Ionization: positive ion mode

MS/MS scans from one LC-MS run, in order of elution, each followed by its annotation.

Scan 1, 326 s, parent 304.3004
- top, >50%: 304.301 [precursor]
- high, 15-50%: 80.050 [C5H6N+]
- mid, 4-15%: 129.988,113.060
- low, <4%: 62.983,57.071 [C4H9+],91.055 [C7H7+],71.086 [C5H11+],189.140,84.103
ID: Cetylpyridinium, CCCCCCCCCCCCCCCC[n+]1ccccc1 or a close isomer (C21H38N, [M]+). (p = 0.90).
Candidates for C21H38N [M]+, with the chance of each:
Cetylpyridinium, CCCCCCCCCCCCCCCC[n+]1ccccc1: 0.90
something else: 0.10

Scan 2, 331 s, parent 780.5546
- top, >50%: 146.982 [C2H5NaO4P+],184.074
- high, 15-50%: 86.097 [C5H12N+],597.487
- mid, 4-15%: 95.086 [C7H11+],81.070 [C6H9+],721.481 [C39H71NaO8P+ (C3H9N lost)],67.055 [C5H7+],780.554 [precursor],57.071 [C4H9+],575.507 [C37H67O4+],71.086 [C5H11+],109.102 [C8H13+]
- low, <4%: 598.491,85.102,83.086,71.073,125.000,97.101,69.071,123.117,93.070,465.238,79.055,87.100,107.086,133.102,722.484
ID: Ion C42H80NNaO8P+, likely [M+Na]+ of C42H80NO8P; structure open. Likely class: Glycerophospholipids. (p = 0.96)

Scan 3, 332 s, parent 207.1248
- top, >50%: 165.114 [C8H13N4+ (C2H2O lost)]
- high, 15-50%: 124.088 [C6H10N3+ (C4H5NO lost)],166.098 [C8H12N3O+ (C2H3N lost)],148.088 [C8H10N3+ (C2H5NO lost)],207.125 [precursor],83.061 [C4H7N2+ (C6H8N2O lost)]
- mid, 4-15%: 73.065 [C4H9O+ (C6H6N4 lost)]
- low, <4%: 133.975,84.045,166.118,115.964,66.035
ID: Ion C10H15N4O+, likely [M+H]+ of C10H14N4O; structure open. (p = 0.81)

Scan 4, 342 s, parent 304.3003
- top, >50%: 304.300 [precursor]
- high, 15-50%: 80.050 [C5H6N+]
- mid, 4-15%: 129.988
- low, <4%: 113.060,57.070 [C4H9+],91.054 [C7H7+],85.101 [C6H13+],62.982,71.086,80.986,64.978
ID: Cetylpyridinium, CCCCCCCCCCCCCCCC[n+]1ccccc1 or a close isomer (C21H38N, [M]+). Likely class: Pyridines and derivatives. (p = 0.91).
Candidates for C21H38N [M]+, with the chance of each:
Cetylpyridinium, CCCCCCCCCCCCCCCC[n+]1ccccc1: 0.91
something else: 0.09

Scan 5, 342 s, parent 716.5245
- top, >50%: 575.506 [C37H67O4+ (C2H8NO4P lost)]
- high, 15-50%: 95.086 [C7H11+],81.070 [C6H9+],57.071 [C4H9+],67.055 [C5H7+],109.101 [C8H13+],576.510,71.086 [C5H11+],83.086 [C6H11+]
- mid, 4-15%: 123.117 [C9H15+],85.102 [C6H13+],93.070 [C7H9+],69.071 [C5H9+],97.101 [C7H13+],121.102 [C9H13+],133.102 [C10H13+],306.280 [C20H36NO+]
- low, <4%: 239.237,107.086,184.074,55.055,105.070,137.133,263.236,447.357,79.055,121.940,100.952
ID: [M+H]+ of PE 34:2, C39H74NO8P (rule-based lipid annotation).

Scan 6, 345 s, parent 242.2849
- top, >50%: 242.285 [precursor]
- high, 15-50%: 57.071 [C4H9+ (C12H27N lost)],71.086 [C5H11+ (C11H25N lost)]
- mid, 4-15%: 85.102 [C6H13+ (C10H23N lost)]
- low, <4%: 90.977,65.946,63.938,56.914
ID: Ion formula C16H36N+; adduct and structure open. Likely class: Organonitrogen compounds. (p = 1.00)

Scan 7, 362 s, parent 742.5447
- top, >50%: 184.074 [C5H15NO4P+]
- high, 15-50%: 601.522 [C39H69O4+ (C2H8NO4P lost)],264.270 [C18H34N+],86.097 [C5H12N+],81.070 [C6H9+],95.086 [C7H11+]
- mid, 4-15%: 67.055 [C5H7+],144.066 [C6H10NO3+],93.070 [C7H9+],186.076,204.088 [C8H14NO5+],146.982,69.070 [C5H9+],126.056 [C6H8NO2+],162.957,97.101 [C7H13+],57.071 [C4H9+],107.086 [C8H11+],138.056 [C7H8NO2+],71.086 [C5H11+],121.101 [C9H13+],83.086 [C6H11+],109.102 [C8H13+]
- low, <4%: 465.357,125.000,60.045,197.044,135.117
ID: Ion formula C41H77NO8P+; adduct and structure open. (p = 1.00)

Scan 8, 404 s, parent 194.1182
- top, >50%: 194.118 [precursor]
- high, 15-50%: 135.045 [C8H7O2+ (C3H9N lost)],58.066 [C3H8N+ (C8H8O2 lost)]
- mid, 4-15%: 170.973,89.060,142.979,141.971,176.972
- low, <4%: 133.087,167.071,95.050 [C6H7O+ (C5H9NO lost)],171.038,111.969,107.050 [C7H7O+ (C4H9NO lost)],153.028,59.050 [C3H7O+ (C8H9NO lost)],149.060 [C9H9O2+ (C2H7N lost)],136.048,128.951,82.934,87.044,129.980,156.958,147.957,118.955,146.962,109.959,81.034
ID: Ion formula C11H16NO2+; adduct and structure open. (p = 0.99).
Candidates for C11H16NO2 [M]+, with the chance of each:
(4-carboxyphenyl)methyl-trimethylazanium, C[N+](C)(C)Cc1ccc(C(=O)O)cc1: 0.15
C[N+](C)(C)CC(=O)c1ccc(O)cc1 (in silico): 0.07
something else: 0.78

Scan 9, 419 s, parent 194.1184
- top, >50%: 194.118 [precursor]
- high, 15-50%: 135.045 [C8H7O2+ (C3H9N lost)]
- mid, 4-15%: 58.066 [C3H8N+ (C8H8O2 lost)],89.060,170.974
- low, <4%: 142.979,141.971,133.086,107.050 [C7H7O+ (C4H9NO lost)],167.071,95.049 [C6H7O+ (C5H9NO lost)],136.048,149.060,171.039,153.028,176.973,82.934,156.958,59.050
ID: Ion formula C11H16NO2+; adduct and structure open. (p = 0.99).
Candidates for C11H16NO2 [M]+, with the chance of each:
(4-carboxyphenyl)methyl-trimethylazanium, C[N+](C)(C)Cc1ccc(C(=O)O)cc1: 0.15
C[N+](C)(C)CC(=O)c1ccc(O)cc1 (in silico): 0.07
something else: 0.78

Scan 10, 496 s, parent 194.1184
- top, >50%: 194.118 [precursor]
- high, 15-50%: 135.045 [C8H7O2+ (C3H9N lost)]
- mid, 4-15%: 58.066 [C3H8N+ (C8H8O2 lost)],89.060
- low, <4%: 170.974,136.048,107.050 [C7H7O+ (C4H9NO lost)],142.979,133.086,141.972,149.060,171.039
ID: Ion formula C11H16NO2+; adduct and structure open. (p = 0.99).
Candidates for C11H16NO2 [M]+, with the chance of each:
(4-carboxyphenyl)methyl-trimethylazanium, C[N+](C)(C)Cc1ccc(C(=O)O)cc1: 0.15
C[N+](C)(C)CC(=O)c1ccc(O)cc1 (in silico): 0.07
something else: 0.78

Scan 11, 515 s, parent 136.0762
- top, >50%: 91.055 [C7H7+ (CH3NO lost)],136.076 [precursor]
- high, 15-50%: 93.070 [C7H9+ (HNCO lost)]
- mid, 4-15%: 118.066 [C8H8N+ (H2O lost)],81.070 [C6H9+ (C2HNO lost)],109.065 [C7H9O+ (HCN lost)],55.935,79.055 [C6H7+ (C2H3NO lost)],90.948,56.966,67.055 [C5H7+ (C3H3NO lost)],95.049 [C6H7O+ (C2H3N lost)],109.101,73.029,126.956
ID: Ion formula C8H10NO+; adduct and structure open. (p = 1.00)
